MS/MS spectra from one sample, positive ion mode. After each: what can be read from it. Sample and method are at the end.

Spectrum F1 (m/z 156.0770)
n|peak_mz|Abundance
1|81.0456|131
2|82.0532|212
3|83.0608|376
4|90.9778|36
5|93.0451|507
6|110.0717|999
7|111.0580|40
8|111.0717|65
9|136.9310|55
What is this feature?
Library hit: histidine; C6H9N3O2; [M+H]+; NC(Cc1cnc[nH]1)C(=O)O. Belongs to Carboxylic acids and derivatives. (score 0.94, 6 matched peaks). tR 13 s.
Peak assignments: 81.0456 = C4H5N2+ (C2H5NO2 lost); 83.0608 = C4H7N2+ (C2H3NO2 lost); 93.0451 = C5H5N2+ (CH5NO2 lost); 110.0717 = C5H8N3+ histidine immonium

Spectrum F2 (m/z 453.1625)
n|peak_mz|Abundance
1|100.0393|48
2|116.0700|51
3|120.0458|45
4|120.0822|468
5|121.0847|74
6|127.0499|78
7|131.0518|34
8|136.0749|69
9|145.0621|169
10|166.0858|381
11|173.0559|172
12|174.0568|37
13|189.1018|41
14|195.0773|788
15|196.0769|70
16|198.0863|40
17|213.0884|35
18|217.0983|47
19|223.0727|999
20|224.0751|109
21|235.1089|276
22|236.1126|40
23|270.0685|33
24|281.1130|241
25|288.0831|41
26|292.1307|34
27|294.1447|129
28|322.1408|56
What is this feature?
Ion C19H25N4O9+, likely [M+H]+ of C19H24N4O9; structure open. Confidence 0.96. tR 125 s.
Peak assignments: 100.0393 = C4H6NO2+; 120.0458 = C7H6NO+; 120.0822 = C8H10N+; 127.0499 = C5H7N2O2+; 145.0621 = C5H9N2O3+; 166.0858 = C7H10N4O+•; 173.0559 = C6H9N2O4+; 195.0773 = C9H11N2O3+; 196.0769 = C13H10NO+; 217.0983 = C12H13N2O2+; 223.0727 = C10H11N2O4+; 235.1089 = C12H15N2O3+; 281.1130 = C13H17N2O5+; 288.0831 = C10H14N3O7+; 294.1447 = C14H20N3O4+; 322.1408 = C15H20N3O5+
Candidates for C19H24N4O9 [M+H]+, with the chance of each: NC(CC(=O)O)C(=O)NCC(=O)NC(CC(=O)O)C(=O)NC(Cc1ccccc1)C(=O)O (in silico) 0.08; NCC(=O)NC(CC(=O)O)C(=O)NC(CC(=O)O)C(=O)NC(Cc1ccccc1)C(=O)O (in silico) 0.07; not listed 0.85

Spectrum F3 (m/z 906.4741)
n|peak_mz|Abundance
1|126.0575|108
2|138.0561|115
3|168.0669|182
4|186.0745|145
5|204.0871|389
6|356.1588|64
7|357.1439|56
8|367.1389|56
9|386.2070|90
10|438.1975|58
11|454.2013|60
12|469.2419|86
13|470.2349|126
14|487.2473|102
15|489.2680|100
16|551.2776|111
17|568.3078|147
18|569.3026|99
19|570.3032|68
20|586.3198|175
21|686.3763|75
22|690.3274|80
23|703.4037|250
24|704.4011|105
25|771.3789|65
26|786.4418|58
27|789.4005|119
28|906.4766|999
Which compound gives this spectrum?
No annotation. tR 169 s.

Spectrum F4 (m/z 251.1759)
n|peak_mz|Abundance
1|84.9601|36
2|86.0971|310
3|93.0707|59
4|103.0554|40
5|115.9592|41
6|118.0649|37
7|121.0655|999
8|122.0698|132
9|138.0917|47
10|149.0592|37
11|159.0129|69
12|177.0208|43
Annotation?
Ion C14H23N2O2+, likely [M+H]+ of C14H22N2O2; structure open. Confidence 0.91. tR 174 s.
Peak assignments: 86.0971 = C5H12N+; 93.0707 = C7H9+; 103.0554 = C8H7+; 121.0655 = C8H9O+; 138.0917 = C8H12NO+

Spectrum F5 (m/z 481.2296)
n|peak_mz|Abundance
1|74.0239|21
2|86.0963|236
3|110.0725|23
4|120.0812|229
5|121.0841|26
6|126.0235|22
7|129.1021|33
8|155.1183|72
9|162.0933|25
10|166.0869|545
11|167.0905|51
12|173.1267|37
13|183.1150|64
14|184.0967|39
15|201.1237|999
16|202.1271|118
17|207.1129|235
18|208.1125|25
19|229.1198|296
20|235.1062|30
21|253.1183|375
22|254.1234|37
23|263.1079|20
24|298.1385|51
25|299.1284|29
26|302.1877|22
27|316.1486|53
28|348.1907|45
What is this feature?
Ion C22H33N4O8+, likely [M+H]+ of C22H32N4O8; structure open. Likely class: Polypeptides. Confidence 0.98. tR 202 s.
Peak assignments: 86.0963 = C5H12N+; 120.0812 = C8H10N+; 155.1183 = C8H15N2O+; 166.0869 = C9H12NO2+; 201.1237 = C9H17N2O3+; 207.1129 = C11H15N2O2+; 229.1198 = C10H17N2O4+; 253.1183 = C12H17N2O4+
Candidates for C22H32N4O8 [M+H]+, with the chance of each: CC(C)CC(NC(=O)C(N)CC(=O)O)C(=O)NC(CO)C(=O)NC(Cc1ccccc1)C(=O)O (in silico) 0.08; CCC(C)C(NC(=O)C(N)CC(=O)O)C(=O)NC(CO)C(=O)NC(Cc1ccccc1)C(=O)O (in silico) 0.06; not listed 0.86

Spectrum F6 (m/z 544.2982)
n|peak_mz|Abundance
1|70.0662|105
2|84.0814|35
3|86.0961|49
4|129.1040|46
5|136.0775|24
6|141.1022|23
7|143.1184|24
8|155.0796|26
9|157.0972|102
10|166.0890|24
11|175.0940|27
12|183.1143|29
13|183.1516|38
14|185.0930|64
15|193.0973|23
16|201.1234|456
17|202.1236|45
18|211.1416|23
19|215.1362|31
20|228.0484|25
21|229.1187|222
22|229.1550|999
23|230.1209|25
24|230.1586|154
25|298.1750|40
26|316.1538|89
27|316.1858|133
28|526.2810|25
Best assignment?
Ion C24H42N5O9+, likely [M+H]+ of C24H41N5O9; structure open. Likely class: Polypeptides. Confidence 0.97. tR 202 s.
Peak assignments: 70.0662 = C4H8N+; 86.0961 = C5H12N+; 157.0972 = C7H13N2O2+; 185.0930 = C8H13N2O3+; 201.1234 = C9H17N2O3+; 202.1236 = C13H16NO+; 229.1187 = C10H17N2O4+; 229.1550 = C11H21N2O3+

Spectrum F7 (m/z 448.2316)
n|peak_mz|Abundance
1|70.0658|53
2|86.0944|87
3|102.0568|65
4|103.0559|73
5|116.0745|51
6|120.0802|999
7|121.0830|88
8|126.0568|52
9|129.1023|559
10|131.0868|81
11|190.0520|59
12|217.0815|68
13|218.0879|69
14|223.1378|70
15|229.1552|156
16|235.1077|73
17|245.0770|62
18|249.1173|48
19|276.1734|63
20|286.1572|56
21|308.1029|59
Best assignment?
Not annotated. tR 212 s.

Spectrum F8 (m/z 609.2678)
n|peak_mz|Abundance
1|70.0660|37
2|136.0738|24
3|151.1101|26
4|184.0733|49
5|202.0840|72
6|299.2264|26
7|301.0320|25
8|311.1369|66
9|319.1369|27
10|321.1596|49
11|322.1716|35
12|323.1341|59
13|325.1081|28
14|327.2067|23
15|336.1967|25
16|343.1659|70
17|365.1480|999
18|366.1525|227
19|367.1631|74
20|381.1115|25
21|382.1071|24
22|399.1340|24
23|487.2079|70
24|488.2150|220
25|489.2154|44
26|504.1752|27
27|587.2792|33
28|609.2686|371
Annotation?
Ion C33H38N4NaO6+, likely [M+Na]+ of C33H38N4O6; structure open. Likely class: Tetrapyrroles and derivatives. This ion alone may not settle the call. Confidence 0.92. tR 250 s.
Peak assignments: 184.0733 = C10H11NNaO+; 202.0840 = C10H13NNaO2+; 323.1341 = C12H20N4NaO5+; 343.1659 = C19H23N2O4+; 609.2686 = C33H38N4NaO6+ precursor

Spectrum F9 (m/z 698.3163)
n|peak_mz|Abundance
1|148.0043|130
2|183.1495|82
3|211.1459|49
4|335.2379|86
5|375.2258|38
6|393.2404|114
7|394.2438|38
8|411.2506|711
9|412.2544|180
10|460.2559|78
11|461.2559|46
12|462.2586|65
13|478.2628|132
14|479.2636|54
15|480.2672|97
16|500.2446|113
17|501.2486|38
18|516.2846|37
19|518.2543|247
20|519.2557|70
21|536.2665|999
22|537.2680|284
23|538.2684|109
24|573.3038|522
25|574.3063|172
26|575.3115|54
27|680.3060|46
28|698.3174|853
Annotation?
Ion C32H53NNaO12S+, likely [M+Na]+ of C32H53NO12S; structure open. Likely class: Steroids and steroid derivatives. Confidence 0.98. tR 252 s.
Peak assignments: 393.2404 = C24H34NaO3+; 411.2506 = C24H36NaO4+; 460.2559 = C22H38NO9+; 536.2665 = C26H43NNaO7S+; 573.3038 = C30H46NaO9+; 698.3174 = C32H53NNaO12S+ precursor

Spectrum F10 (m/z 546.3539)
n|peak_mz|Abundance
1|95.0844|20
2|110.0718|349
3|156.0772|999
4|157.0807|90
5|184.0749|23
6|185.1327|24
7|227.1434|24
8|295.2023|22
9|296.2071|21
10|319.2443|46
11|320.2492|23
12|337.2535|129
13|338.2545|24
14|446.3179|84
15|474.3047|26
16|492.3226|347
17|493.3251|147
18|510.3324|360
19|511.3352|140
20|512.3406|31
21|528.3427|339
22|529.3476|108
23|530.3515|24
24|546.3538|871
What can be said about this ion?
[M+H]+, C30H47N3O6, CC12C(O)CC3C(C(O)CC4CC(O)CCC43C)C1CCC2C(C)CCC(=O)NC(Cc1c[nH]cn1)C(=O)O, His-CA [level 2]. tR 260 s.
Peak assignments: 110.0718 = C5H8N3+ histidine immonium; 156.0772 = C6H10N3O2+; 227.1434 = C16H19O+; 295.2023 = C16H27N2O3+; 319.2443 = C24H31+; 337.2535 = C24H33O+; 446.3179 = C29H40N3O+; 492.3226 = C30H42N3O3+ (3 H2O lost); 510.3324 = C30H44N3O4+ (2 H2O lost); 546.3538 = C30H48N3O6+ precursor

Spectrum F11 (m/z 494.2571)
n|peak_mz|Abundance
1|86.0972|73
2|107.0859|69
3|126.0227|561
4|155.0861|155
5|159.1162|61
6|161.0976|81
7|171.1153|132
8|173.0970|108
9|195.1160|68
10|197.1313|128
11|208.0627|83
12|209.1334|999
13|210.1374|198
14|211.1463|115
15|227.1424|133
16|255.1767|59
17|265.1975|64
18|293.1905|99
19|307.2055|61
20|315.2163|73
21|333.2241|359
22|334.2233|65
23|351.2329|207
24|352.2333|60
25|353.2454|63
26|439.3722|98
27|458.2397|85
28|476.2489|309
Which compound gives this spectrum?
Ion formula C26H40NO6S+; adduct and structure open. Likely class: Steroids and steroid derivatives. Confidence 0.97. tR 269 s.
Peak assignments: 86.0972 = C5H12N+; 107.0859 = C8H11+; 126.0227 = C2H8NO3S+; 155.0861 = C12H11+; 161.0976 = C11H13O+; 173.0970 = C12H13O+; 209.1334 = C16H17+; 293.1905 = C21H25O+; 307.2055 = C22H27O+; 334.2233 = C16H32NO6+; 351.2329 = C24H31O2+; 476.2489 = C26H38NO5S+ (H2O lost)
Candidates, with the chance of each: CC(CCC(=O)NCCS(=O)(=O)O)C1CCC2C3C(O)CC4=CC(=O)CCC4(C)C3CC(O)C12C as [M+H-H2O]+ (in silico) 0.12; CC(CCC(=O)NCCS(=O)(=O)O)C1CCC2C3C=CC4=CC(=O)CCC4(C)C3CC(O)C12C as [M+H]+ (in silico) 0.09; not listed 0.79

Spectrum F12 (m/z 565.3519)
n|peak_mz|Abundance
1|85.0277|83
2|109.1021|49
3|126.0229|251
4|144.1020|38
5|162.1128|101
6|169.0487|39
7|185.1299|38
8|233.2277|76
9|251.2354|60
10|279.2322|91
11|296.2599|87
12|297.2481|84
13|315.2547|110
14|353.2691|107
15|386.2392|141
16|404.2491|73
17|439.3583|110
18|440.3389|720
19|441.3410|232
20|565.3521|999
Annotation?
Ion C27H53N2O8S+, likely [M+H]+ of C27H52N2O8S; structure open. Likely class: Fatty Acyls. Confidence 0.97. tR 307 s.
Peak assignments: 109.1021 = C8H13+; 126.0229 = C2H8NO3S+; 144.1020 = C7H14NO2+; 162.1128 = C7H16NO3+; 185.1299 = C9H17N2O2+; 233.2277 = C17H29+; 279.2322 = C18H31O2+; 296.2599 = C18H34NO2+; 315.2547 = C18H35O4+; 353.2691 = C21H37O4+; 404.2491 = C20H38NO5S+; 440.3389 = C25H46NO5+; 565.3521 = C27H53N2O8S+ precursor
Candidates for C27H52N2O8S [M+H]+, with the chance of each: C[N+](C)(C)CC(CC(=O)[O-])OC(=O)CCCCCCCCCCCCCCCCC(=O)NCCS(=O)(=O)O (in silico) 0.22; not listed 0.78

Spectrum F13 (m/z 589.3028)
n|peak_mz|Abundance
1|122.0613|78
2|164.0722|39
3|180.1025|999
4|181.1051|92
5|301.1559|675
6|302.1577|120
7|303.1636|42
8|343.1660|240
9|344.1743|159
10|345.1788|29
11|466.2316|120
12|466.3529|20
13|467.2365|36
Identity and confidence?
Ion C33H41N4O6+, likely [M+H]+ of C33H40N4O6; structure open. Likely class: Tetrapyrroles and derivatives. Confidence 0.97. tR 323 s.
Peak assignments: 122.0613 = C7H8NO+; 180.1025 = C10H14NO2+; 301.1559 = C17H21N2O3+; 343.1660 = C19H23N2O4+; 344.1743 = C19H24N2O4+•
Candidates for C33H40N4O6 [M+H]+, with the chance of each: C=CC1=C(C)C(Cc2[nH]c(Cc3[nH]c(CC4NC(=O)C(C)=C4C=C)c(C)c3CCC(=O)O)c(CCC(=O)O)c2C)NC1=O 0.40; C=CC1=C(C)C(Cc2[nH]c(Cc3[nH]c(CC4NC(=O)C(C=C)=C4C)c(C)c3CCC(=O)O)c(CCC(=O)O)c2C)NC1=O (in silico) 0.03; not listed 0.57

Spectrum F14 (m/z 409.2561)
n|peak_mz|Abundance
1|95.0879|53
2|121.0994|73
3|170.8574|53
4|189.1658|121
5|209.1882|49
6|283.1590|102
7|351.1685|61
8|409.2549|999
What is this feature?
Unknown. tR 333 s.

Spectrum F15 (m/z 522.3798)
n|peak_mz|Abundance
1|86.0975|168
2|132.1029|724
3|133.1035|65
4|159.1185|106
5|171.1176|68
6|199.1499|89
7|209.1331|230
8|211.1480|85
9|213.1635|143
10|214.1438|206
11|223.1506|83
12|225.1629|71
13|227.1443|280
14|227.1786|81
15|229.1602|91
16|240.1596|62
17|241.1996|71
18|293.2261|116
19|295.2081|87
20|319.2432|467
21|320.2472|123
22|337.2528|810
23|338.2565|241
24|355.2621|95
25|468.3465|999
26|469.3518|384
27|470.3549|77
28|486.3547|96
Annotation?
[M+H]+ of C30H51NO6: Leucocholic acid, CC(C)CC(NC(=O)CCC(C)C1CCC2C3C(O)CC4CC(O)CCC4(C)C3CC(O)C12C)C(=O)O, or an isomer much like it. Likely class: Steroids and steroid derivatives. Confidence 0.96. tR 334 s.
Peak assignments: 86.0975 = C5H12N+; 132.1029 = C6H14NO2+; 171.1176 = C13H15+; 209.1331 = C16H17+; 211.1480 = C16H19+; 213.1635 = C16H21+; 214.1438 = C11H20NO3+; 227.1443 = C16H19O+; 229.1602 = C16H21O+; 240.1596 = C13H22NO3+; 468.3465 = C27H48O6+•
Candidates for C30H51NO6 [M+H]+, with the chance of each: Leucocholic acid, CC(C)CC(NC(=O)CCC(C)C1CCC2C3C(O)CC4CC(O)CCC4(C)C3CC(O)C12C)C(=O)O 0.16; Ile-CA, CCC(C)C(NC(=O)CCC(C)C1CCC2C3C(O)CC4CC(O)CCC4(C)C3CC(O)C12C)C(=O)O 0.05; not listed 0.79

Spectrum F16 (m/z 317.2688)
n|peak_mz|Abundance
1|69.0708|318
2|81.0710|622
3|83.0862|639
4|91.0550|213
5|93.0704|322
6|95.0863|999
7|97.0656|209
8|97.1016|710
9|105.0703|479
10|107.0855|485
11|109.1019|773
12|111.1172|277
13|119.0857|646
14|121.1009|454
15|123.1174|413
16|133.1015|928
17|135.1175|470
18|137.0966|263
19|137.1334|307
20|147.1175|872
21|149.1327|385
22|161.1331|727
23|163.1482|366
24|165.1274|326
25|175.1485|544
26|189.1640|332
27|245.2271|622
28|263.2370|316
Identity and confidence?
Ion C18H37O4+, likely [M+H]+ of C18H36O4; structure open. Likely class: Fatty Acyls. Confidence 0.99. tR 342 s.
Peak assignments: 69.0708 = C5H9+; 81.0710 = C6H9+; 83.0862 = C6H11+; 91.0550 = C7H7+; 93.0704 = C7H9+; 95.0863 = C7H11+; 97.0656 = C6H9O+; 97.1016 = C7H13+; 105.0703 = C8H9+; 107.0855 = C8H11+; 109.1019 = C8H13+; 111.1172 = C8H15+; 119.0857 = C9H11+; 121.1009 = C9H13+; 123.1174 = C9H15+; 133.1015 = C10H13+; 135.1175 = C10H15+; 137.0966 = C9H13O+; 137.1334 = C10H17+; 147.1175 = C11H15+; 149.1327 = C11H17+; 161.1331 = C12H17+; 163.1482 = C12H19+; 165.1274 = C11H17O+; 245.2271 = C18H29+ (H8O4 lost); 263.2370 = C18H31O+ (3 H2O lost)

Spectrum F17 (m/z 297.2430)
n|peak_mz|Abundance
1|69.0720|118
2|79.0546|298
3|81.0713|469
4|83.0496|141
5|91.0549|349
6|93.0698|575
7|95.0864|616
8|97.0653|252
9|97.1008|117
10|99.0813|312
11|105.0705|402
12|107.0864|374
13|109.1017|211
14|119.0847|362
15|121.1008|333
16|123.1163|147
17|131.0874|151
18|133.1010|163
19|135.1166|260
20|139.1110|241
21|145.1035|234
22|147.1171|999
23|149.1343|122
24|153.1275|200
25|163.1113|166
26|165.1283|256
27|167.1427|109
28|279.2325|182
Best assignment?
Ion formula C18H33O3+; adduct and structure open. Confidence 1.00. tR 357 s.
Peak assignments: 79.0546 = C6H7+; 83.0496 = C5H7O+; 91.0549 = C7H7+; 93.0698 = C7H9+; 95.0864 = C7H11+; 97.0653 = C6H9O+; 97.1008 = C7H13+; 99.0813 = C6H11O+; 105.0705 = C8H9+; 107.0864 = C8H11+; 109.1017 = C8H13+; 121.1008 = C9H13+; 123.1163 = C9H15+; 133.1010 = C10H13+; 135.1166 = C10H15+; 147.1171 = C11H15+; 153.1275 = C10H17O+; 165.1283 = C11H17O+; 167.1427 = C11H19O+; 279.2325 = C18H31O2+ (H2O lost)

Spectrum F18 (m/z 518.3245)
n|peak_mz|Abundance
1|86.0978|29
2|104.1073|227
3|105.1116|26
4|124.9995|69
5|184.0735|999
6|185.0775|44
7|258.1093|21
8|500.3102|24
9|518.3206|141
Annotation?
[M+H]+ of LPC 18:3, C26H48NO7P (rule-based lipid annotation). Double-bond position and branching are not determined. tR 363 s.
Peak assignments: 104.1073 = C5H14NO+; 124.9995 = C2H6O4P+; 184.0735 = C5H15NO4P+; 518.3206 = C26H49NO7P+ precursor

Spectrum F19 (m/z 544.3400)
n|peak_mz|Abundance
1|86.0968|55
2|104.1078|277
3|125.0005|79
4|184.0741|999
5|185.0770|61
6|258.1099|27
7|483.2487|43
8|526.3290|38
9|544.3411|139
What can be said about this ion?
Fragments are those of a lysophosphatidylcholine. Mass fits LPC 20:4, C28H50NO7P, as [M+H]+. tR 383 s.
Peak assignments: 86.0968 = C5H12N+; 104.1078 = C5H14NO+; 125.0005 = C2H6O4P+; 184.0741 = C5H15NO4P+; 544.3411 = C28H51NO7P+ precursor

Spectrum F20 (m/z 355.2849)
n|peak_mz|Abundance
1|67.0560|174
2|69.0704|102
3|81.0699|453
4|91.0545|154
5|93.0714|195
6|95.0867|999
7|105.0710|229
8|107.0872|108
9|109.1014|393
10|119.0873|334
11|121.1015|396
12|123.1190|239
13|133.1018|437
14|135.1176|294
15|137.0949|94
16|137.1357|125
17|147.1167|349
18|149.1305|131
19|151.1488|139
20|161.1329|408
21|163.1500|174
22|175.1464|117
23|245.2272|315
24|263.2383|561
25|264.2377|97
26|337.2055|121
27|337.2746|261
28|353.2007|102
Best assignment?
Ion C21H39O4+, likely [M+H]+ of C21H38O4; structure open. Likely class: Fatty Acyls. Confidence 0.98. tR 387 s.
Peak assignments: 69.0704 = C5H9+; 81.0699 = C6H9+; 91.0545 = C7H7+; 95.0867 = C7H11+; 105.0710 = C8H9+; 109.1014 = C8H13+; 121.1015 = C9H13+; 133.1018 = C10H13+; 135.1176 = C10H15+; 147.1167 = C11H15+; 151.1488 = C11H19+; 161.1329 = C12H17+; 245.2272 = C18H29+; 263.2383 = C18H31O+ (C3H8O3 lost); 337.2746 = C21H37O3+ (H2O lost)

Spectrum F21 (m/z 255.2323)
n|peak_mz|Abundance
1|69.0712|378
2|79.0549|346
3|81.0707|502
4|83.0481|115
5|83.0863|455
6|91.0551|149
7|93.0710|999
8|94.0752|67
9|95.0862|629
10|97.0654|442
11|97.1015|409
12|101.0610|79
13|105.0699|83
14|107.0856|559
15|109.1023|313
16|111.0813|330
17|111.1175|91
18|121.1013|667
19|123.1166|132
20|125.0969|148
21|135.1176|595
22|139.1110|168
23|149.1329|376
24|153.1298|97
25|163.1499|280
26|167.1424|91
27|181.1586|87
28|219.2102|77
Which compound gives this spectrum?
Ion formula C16H31O2+; adduct and structure open. Likely class: Fatty Acyls. Confidence 1.00. tR 391 s.
Peak assignments: 79.0549 = C6H7+; 81.0707 = C6H9+; 83.0863 = C6H11+; 91.0551 = C7H7+; 93.0710 = C7H9+; 95.0862 = C7H11+; 97.0654 = C6H9O+; 97.1015 = C7H13+; 101.0610 = C5H9O2+; 105.0699 = C8H9+; 107.0856 = C8H11+; 109.1023 = C8H13+; 111.0813 = C7H11O+; 111.1175 = C8H15+; 121.1013 = C9H13+; 123.1166 = C9H15+; 125.0969 = C8H13O+; 135.1176 = C10H15+; 181.1586 = C12H21O+ (C4H10O lost)

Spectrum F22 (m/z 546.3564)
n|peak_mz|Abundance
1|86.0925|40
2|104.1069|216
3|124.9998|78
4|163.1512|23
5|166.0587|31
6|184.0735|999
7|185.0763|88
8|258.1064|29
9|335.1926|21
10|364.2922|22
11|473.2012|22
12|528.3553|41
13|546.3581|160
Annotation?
LPC 20:3, C28H52NO7P, [M+H]+; lysophosphatidylcholine by its class-specific fragments. tR 396 s.
Peak assignments: 104.1069 = C5H14NO+; 124.9998 = C2H6O4P+; 184.0735 = C5H15NO4P+; 546.3581 = C28H53NO7P+ precursor

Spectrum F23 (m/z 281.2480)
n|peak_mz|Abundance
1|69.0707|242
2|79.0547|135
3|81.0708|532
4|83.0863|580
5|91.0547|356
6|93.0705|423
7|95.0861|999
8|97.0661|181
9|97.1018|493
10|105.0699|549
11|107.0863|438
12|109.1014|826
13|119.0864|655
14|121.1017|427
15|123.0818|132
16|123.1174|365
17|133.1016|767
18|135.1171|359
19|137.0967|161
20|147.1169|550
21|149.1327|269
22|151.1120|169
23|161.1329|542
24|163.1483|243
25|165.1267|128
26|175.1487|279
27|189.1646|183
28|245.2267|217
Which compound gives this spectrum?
Ion formula C18H33O2+; adduct and structure open. Likely class: Fatty Acyls. Confidence 1.00. tR 409 s.
Peak assignments: 69.0707 = C5H9+; 79.0547 = C6H7+; 81.0708 = C6H9+; 83.0863 = C6H11+; 91.0547 = C7H7+; 93.0705 = C7H9+; 95.0861 = C7H11+; 97.1018 = C7H13+; 105.0699 = C8H9+; 107.0863 = C8H11+; 109.1014 = C8H13+; 119.0864 = C9H11+; 121.1017 = C9H13+; 123.0818 = C8H11O+; 123.1174 = C9H15+; 133.1016 = C10H13+; 135.1171 = C10H15+; 137.0967 = C9H13O+; 147.1169 = C11H15+; 149.1327 = C11H17+; 151.1120 = C10H15O+; 163.1483 = C12H19+; 245.2267 = C18H29+ (2 H2O lost)

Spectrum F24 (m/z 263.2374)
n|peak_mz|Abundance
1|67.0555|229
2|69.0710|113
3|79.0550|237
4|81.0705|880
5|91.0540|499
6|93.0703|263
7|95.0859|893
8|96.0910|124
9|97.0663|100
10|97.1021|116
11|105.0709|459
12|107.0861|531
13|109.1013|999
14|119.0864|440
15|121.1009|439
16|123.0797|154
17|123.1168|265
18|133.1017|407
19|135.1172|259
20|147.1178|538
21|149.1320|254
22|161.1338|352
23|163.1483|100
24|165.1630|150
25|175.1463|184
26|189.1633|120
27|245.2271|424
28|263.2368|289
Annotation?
Ion formula C18H31O+; adduct and structure open. Likely class: Fatty Acyls. Confidence 1.00. tR 410 s.
Peak assignments: 69.0710 = C5H9+; 79.0550 = C6H7+; 81.0705 = C6H9+; 91.0540 = C7H7+; 93.0703 = C7H9+; 95.0859 = C7H11+; 97.1021 = C7H13+; 105.0709 = C8H9+; 107.0861 = C8H11+; 109.1013 = C8H13+; 119.0864 = C9H11+; 121.1009 = C9H13+; 123.1168 = C9H15+; 133.1017 = C10H13+; 135.1172 = C10H15+; 147.1178 = C11H15+; 161.1338 = C12H17+; 163.1483 = C12H19+; 245.2271 = C18H29+ (H2O lost); 263.2368 = C18H31O+ precursor

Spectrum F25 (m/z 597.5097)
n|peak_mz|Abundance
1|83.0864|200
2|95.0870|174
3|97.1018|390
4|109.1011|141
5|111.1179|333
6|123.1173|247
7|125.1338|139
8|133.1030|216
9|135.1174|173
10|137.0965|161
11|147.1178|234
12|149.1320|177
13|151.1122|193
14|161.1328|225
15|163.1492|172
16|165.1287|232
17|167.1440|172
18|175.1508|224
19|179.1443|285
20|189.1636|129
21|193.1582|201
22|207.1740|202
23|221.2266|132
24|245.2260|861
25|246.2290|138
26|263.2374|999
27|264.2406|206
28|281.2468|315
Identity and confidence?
Ion formula C36H69O6+; adduct and structure open. Likely class: Fatty Acyls. Confidence 0.99. tR 412 s.
Peak assignments: 83.0864 = C6H11+; 97.1018 = C7H13+; 109.1011 = C8H13+; 111.1179 = C8H15+; 123.1173 = C9H15+; 125.1338 = C9H17+; 135.1174 = C10H15+; 137.0965 = C9H13O+; 147.1178 = C11H15+; 149.1320 = C11H17+; 151.1122 = C10H15O+; 161.1328 = C12H17+; 163.1492 = C12H19+; 165.1287 = C11H17O+; 167.1440 = C11H19O+; 179.1443 = C12H19O+; 189.1636 = C14H21+; 221.2266 = C16H29+; 263.2374 = C18H31O+

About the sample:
Sample origin: Acinonyx jubatus
Mass spectrometer: maXis
Study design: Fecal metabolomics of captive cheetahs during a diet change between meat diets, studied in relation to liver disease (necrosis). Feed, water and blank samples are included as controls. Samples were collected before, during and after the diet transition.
This injection: material: feces; treatment: original diet (Special Beef); health: healthy; method: C18 positive ESI maXis
Data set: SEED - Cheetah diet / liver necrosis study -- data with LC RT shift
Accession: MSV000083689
